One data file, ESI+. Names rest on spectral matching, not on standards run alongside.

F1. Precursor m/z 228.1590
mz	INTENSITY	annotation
86.0969	29	C5H12N+
93.0703	13	C7H9+
95.0859	12	C7H11+
121.1013	13
133.1012	15
168.1382	22	C10H18NO+ loss of C2H4O2
182.1537	12	C11H20NO+ loss of CH2O2
184.1695	21	C11H22NO+ loss of CO2
210.1454	11
228.1585	100	C12H22NO3+ precursor
ID: Composition C12H22NO3+; not identified further. Estimated probability 1.00. Retention time: 2.3 min.

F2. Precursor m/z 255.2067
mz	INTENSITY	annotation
84.0813	68	C5H10N+
86.0969	36	C5H12N+
112.0396	40	C5H6NO2+
128.1070	13	C7H14NO+
164.1069	14
182.1175	33	C10H16NO2+ loss of C4H11N
196.1695	96	C12H22NO+ loss of C2H5NO
237.1958	18	C14H25N2O+ loss of H2O
238.1796	60	C14H24NO2+ loss of NH3
255.2064	100	C14H27N2O2+ precursor
ID: Best ion formula, uncertain: C14H27N2O2+. Estimated probability 0.63. Retention time: 2.2 min.

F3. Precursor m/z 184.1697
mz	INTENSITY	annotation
79.0548	35	C6H7+
81.0704	26	C6H9+
93.0703	57	C7H9+ loss of C4H13NO
95.0859	21	C7H11+ loss of C4H11NO
107.0858	44	C8H11+ loss of C3H11NO
121.1013	100
131.0855	25
139.1116	64	C9H15O+ loss of C2H7N
149.0960	38
184.1694	44	C11H22NO+ precursor
ID: Best ion formula, uncertain: C11H22NO+. Estimated probability 0.81. Retention time: 2.2 min.

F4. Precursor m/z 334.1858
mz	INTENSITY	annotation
86.0606	100	C4H8NO+
87.0446	24	C4H7O2+
87.0638	5
90.0554	4	C3H8NO2+
104.0710	29	C4H10NO2+
116.0708	5	C5H10NO2+
121.1013	7
167.1066	7	C10H15O2+
316.1743	4
334.1854	36	C15H28NO7+ precursor
ID: C15H28NO7+; most likely C15H27NO7 as [M+H]+. No structure assigned. Likely class: Carboxylic acids and derivatives. Estimated probability 0.92. Retention time: 2.2 min.
Chance of each structure for C15H27NO7 [M+H]+: O=C(O)CCCNC(=O)CCCCCCCC(O)C(O)C(=O)O (in silico) (21%) | not listed (79%)

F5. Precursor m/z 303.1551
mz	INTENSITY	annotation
86.0969	9	C5H12N+
102.0553	12	C4H8NO2+
130.0499	7	C5H8NO3+
156.1018	100	C8H14NO2+
157.1053	11
173.1284	21	C8H17N2O2+
239.1387	11	C12H19N2O3+ loss of CH2O2 + H2O
257.1492	37	C12H21N2O4+ loss of CH2O2
285.1440	9	C13H21N2O5+ loss of H2O
303.1541	7	C13H23N2O6+ precursor
ID: C13H23N2O6+; most likely C13H22N2O6 as [M+H]+. No structure assigned. Likely class: Carboxylic acids and derivatives. Estimated probability 0.98. Retention time: 2.3 min.

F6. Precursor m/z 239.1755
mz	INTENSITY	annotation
83.0861	1
86.0970	2	C5H12N+
114.0664	7
193.1700	2	C12H21N2+ loss of CH2O2
195.0992	3
221.1647	35	C13H21N2O+ loss of H2O
222.1681	6
224.1642	2
235.0751	2
239.1752	100	C13H23N2O2+ precursor
ID: Composition C13H23N2O2+; not identified further. Estimated probability 0.96. Retention time: 2.3 min.

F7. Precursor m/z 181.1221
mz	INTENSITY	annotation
79.0548	30	C6H7+
81.0704	51	C6H9+
93.0703	42	C7H9+ loss of C4H8O2
107.0858	29	C8H11+ loss of C3H6O2
121.1013	100
125.0961	27
135.0804	21	C9H11O+ loss of C2H6O
135.1167	39	C10H15+ loss of CH2O2
145.1011	28	C11H13+ loss of 2 H2O
163.1115	33	C11H15O+ loss of H2O
ID: C11H17O2+; most likely C11H16O2 as [M+H]+. No structure assigned. Estimated probability 0.81. Retention time: 2.2 min.

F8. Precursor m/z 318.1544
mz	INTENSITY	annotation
84.0449	100	C4H6NO+
97.1015	23	C7H13+
102.0553	61	C4H8NO2+
125.0961	29
130.0499	94	C5H8NO3+
148.0603	51	C5H10NO4+
170.1173	21	C9H16NO2+
189.1119	33	C9H17O4+
254.1383	16	C13H20NO4+ loss of CH2O2 + H2O
300.1438	15	C14H22NO6+ loss of H2O
ID: C14H24NO7+; most likely C14H23NO7 as [M+H]+. No structure assigned. Likely class: Carboxylic acids and derivatives. Estimated probability 0.99. Retention time: 2.3 min.
Chance of each structure for C14H23NO7 [M+H]+: O=C(O)CCCCCCCC(=O)NC(CCC(=O)O)C(=O)O (in silico) (22%) | not listed (78%)

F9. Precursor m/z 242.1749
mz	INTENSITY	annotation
81.0704	9	C6H9+
128.0707	100	C6H10NO2+
133.1011	10
161.0960	15	C11H13O+ loss of C2H11NO2
179.1065	13	C11H15O2+ loss of C2H9NO
189.0910	10
198.1487	10	C11H20NO2+ loss of C2H4O
207.1015	9
226.1798	19
242.1741	30	C13H24NO3+ precursor
ID: Composition C13H24NO3+; not identified further. Estimated probability 0.96. Retention time: 2.2 min.

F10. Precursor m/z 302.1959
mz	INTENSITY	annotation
86.0969	14	C5H12N+
101.0601	11	C5H9O2+
112.0760	42	C6H10NO+
140.0705	35	C7H10NO2+
144.1018	10	C7H14NO2+
184.1331	13	C10H18NO2+
243.2064	19
244.1900	12
266.1740	26
302.1958	100	C15H28NO5+ precursor
ID: C15H28NO5+; most likely C15H27NO5 as [M+H]+. No structure assigned. Estimated probability 0.92. Retention time: 2.1 min.
Chance of each structure for C15H27NO5 [M+H]+: CC(C)C(NC(=O)CCCCCCCCC(=O)O)C(=O)O (in silico) (9%) | O=C(O)CCCCCCCCCC(=O)NCCCC(=O)O (in silico) (6%) | not listed (85%)

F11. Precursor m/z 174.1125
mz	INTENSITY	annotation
76.0763	12
83.0861	100	C6H11+ loss of C2H5NO3
111.0807	48	C7H11O+ loss of CH5NO2
114.0915	57
114.1279	24
129.0910	10	C7H13O2+ loss of CH3NO
139.0753	6	C8H11O2+ loss of H2O + NH3
156.1018	14	C8H14NO2+ loss of H2O
157.0858	15	C8H13O3+ loss of NH3
174.1124	58	C8H16NO3+ precursor
ID: Composition C8H16NO3+; not identified further. Estimated probability 1.00. Retention time: 2.3 min.

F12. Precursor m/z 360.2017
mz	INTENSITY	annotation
86.0605	9	C4H8NO+
86.0969	11	C5H12N+
101.0601	10	C5H9O2+
126.0914	8	C7H12NO+
128.0706	100	C6H10NO2+
156.0654	62	C7H10NO3+
174.0760	87	C7H12NO4+
175.0795	9
314.1955	10	C16H28NO5+ loss of CH2O2
360.2009	41	C17H30NO7+ precursor
ID: C17H30NO7+; most likely C17H29NO7 as [M+H]+. No structure assigned. Likely class: Carboxylic acids and derivatives. Estimated probability 0.88. Retention time: 2.3 min.

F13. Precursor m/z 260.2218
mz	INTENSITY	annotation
95.0859	12	C7H11+
97.1015	16	C7H13+
109.1014	14	C8H13+
133.1011	13
146.0447	13
146.0811	11
189.1636	34	C14H21+ loss of H9NO3
207.1741	24	C14H23O+ loss of 2 H2O + NH3
242.1384	16
260.2218	100	C14H30NO3+ precursor
ID: Composition C14H30NO3+; not identified further. Estimated probability 0.97. Retention time: 2.3 min.

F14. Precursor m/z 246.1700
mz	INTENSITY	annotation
76.0763	18	C3H10NO+
124.0871	11
130.0652	26	C9H8N+
182.1538	15	C11H20NO+ loss of CH2O2 + H2O
187.0866	11
200.1645	11	C11H22NO2+ loss of CH2O2
210.1487	25	C12H20NO2+ loss of 2 H2O
228.1593	100	C12H22NO3+ loss of H2O
229.1628	17
246.1697	19	C12H24NO4+ precursor
ID: Composition C12H24NO4+; not identified further. Estimated probability 1.00. Retention time: 2.3 min.

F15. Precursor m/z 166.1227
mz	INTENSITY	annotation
84.9602	7
93.0703	2	C7H9+ loss of C3H7NO
102.9705	2
107.0858	3	C8H11+ loss of C2H5NO
109.0525	5	C6H7NO+•
110.0607	2	C6H8NO+ loss of C4H8
120.0809	15	C8H10N+ loss of C2H6O
121.1013	3
149.0962	2	C10H13O+ loss of NH3
166.1225	100	C10H16NO+ precursor
ID: Composition C10H16NO+; not identified further. Estimated probability 0.98. Retention time: 2.2 min.

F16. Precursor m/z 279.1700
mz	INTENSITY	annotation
86.0969	34	C5H12N+
110.0716	13
120.0809	100	C8H10N+
121.0843	10
156.0767	10
166.0862	4	C9H12NO2+
279.1702	8	C15H23N2O3+ precursor
ID: Composition C15H23N2O3+; not identified further. Estimated probability 1.00. Retention time: 2.2 min.

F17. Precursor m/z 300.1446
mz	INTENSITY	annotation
84.0449	100	C4H6NO+
86.0969	29	C5H12N+
102.0553	82	C4H8NO2+
116.0708	24	C5H10NO2+
125.0961	18
130.0499	34	C5H8NO3+
170.1174	25	C9H16NO2+
189.1120	20	C9H17O4+
238.1796	13
256.1904	32
ID: Composition C14H22NO6+; not identified further. Likely class: Carboxylic acids and derivatives. Estimated probability 0.98. Retention time: 2.3 min.

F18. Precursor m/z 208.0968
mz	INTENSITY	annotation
90.0554	4
91.0546	6
105.0337	20
107.0493	8
120.0808	100	C8H10N+ loss of C3H4O3
121.0842	10
162.0910	13	C10H12NO+ loss of CH2O2
166.0860	28	C9H12NO2+ loss of C2H2O
190.0858	7	C11H12NO2+ loss of H2O
192.1380	8
ID: [M+H]+ of C11H13NO3. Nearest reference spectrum N-acetylphenylalanine, CC(=O)NC(Cc1ccccc1)C(=O)O; the fit is partial, so an isomer is as likely. Class: Carboxylic acids and derivatives. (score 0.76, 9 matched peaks). Retention time: 2.3 min.

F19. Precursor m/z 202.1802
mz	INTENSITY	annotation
86.0969	15	C5H12N+
100.0761	10	C5H10NO+
100.1124	31	C6H14N+
112.1123	8	C7H14N+ loss of C4H10O2
142.1590	23	C9H20N+ loss of C2H4O2
156.1746	100	C10H22N+ loss of CH2O2
157.1781	13
158.1174	14	C8H16NO2+ loss of C3H8
186.1488	7	C10H20NO2+ loss of CH4
202.1800	66	C11H24NO2+ precursor
ID: C11H24NO2+; most likely C11H23NO2 as [M+H]+. No structure assigned. Likely class: Carboxylic acids and derivatives. Estimated probability 0.99. Retention time: 2.1 min.

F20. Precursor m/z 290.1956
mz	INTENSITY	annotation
100.0761	15	C5H10NO+
101.0601	17	C5H9O2+
102.0554	9	C4H8NO2+
130.1227	9	C7H16NO+
152.0705	8	C8H10NO2+
212.1643	36	C12H22NO2+ loss of C2H6O3
230.1749	48	C12H24NO3+ loss of C2H4O2
231.1782	8
272.1851	22	C14H26NO4+ loss of H2O
290.1960	100	C14H28NO5+ precursor
ID: C14H28NO5+; most likely C14H27NO5 as [M+H]+. No structure assigned. Estimated probability 0.92. Retention time: 2.2 min.

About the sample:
Source given for the study: Homo sapiens
Instrument: Q Exactive
Study design: Soil collected beneath the left hip of two human corpses in a forensic decomposition study was sampled at multiple time points after placement. The design follows soil metabolite changes over days of decomposition, including before and after rupture.
Preparation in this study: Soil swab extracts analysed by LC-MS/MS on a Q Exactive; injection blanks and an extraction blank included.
Time: 14 days since placement
Setting: pine forest
Health: post rupture
Treatment: corpse decomposition
Material: soil beneath corpse left hip
Title: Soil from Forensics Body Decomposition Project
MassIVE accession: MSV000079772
